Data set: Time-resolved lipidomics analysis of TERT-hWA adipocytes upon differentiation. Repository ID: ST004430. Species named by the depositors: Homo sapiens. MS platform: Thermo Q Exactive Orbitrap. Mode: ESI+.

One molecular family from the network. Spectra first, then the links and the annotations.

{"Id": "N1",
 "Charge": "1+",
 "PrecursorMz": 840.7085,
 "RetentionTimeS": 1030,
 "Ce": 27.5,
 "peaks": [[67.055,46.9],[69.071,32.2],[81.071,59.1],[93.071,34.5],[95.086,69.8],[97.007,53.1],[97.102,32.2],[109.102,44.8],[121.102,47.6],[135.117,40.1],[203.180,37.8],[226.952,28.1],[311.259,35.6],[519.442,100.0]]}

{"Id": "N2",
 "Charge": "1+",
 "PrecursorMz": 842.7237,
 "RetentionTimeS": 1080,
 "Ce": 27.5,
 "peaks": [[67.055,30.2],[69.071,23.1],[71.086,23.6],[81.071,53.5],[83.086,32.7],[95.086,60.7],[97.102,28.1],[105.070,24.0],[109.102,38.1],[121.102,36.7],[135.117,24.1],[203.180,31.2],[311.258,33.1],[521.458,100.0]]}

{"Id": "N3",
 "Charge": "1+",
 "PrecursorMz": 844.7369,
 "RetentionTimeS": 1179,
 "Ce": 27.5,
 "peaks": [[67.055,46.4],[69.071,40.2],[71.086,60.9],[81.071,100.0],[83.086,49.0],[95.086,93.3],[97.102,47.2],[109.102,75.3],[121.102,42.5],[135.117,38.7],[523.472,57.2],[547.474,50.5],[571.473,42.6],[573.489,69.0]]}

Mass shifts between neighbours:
N1 to N2: +2.015, +H2
N2 to N3: +2.013, +H2

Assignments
N2: Assigned ions: 521.458 C33H61O4+, 109.102 C8H13+, 95.086 C7H11+, 81.071 C6H9+. Ion formula probably C53H96NO6+.
N1: Assigned ions: 519.442 C33H59O4+, 121.102 C9H13+, 95.086 C7H11+, 81.071 C6H9+. triacylglycerol; TG 50:6; C53H90O6; [M+NH4]+. Sum composition; the individual chains are not resolved.
N3: Lipid: TG 50:4 (C53H94O6, [M+NH4]+).
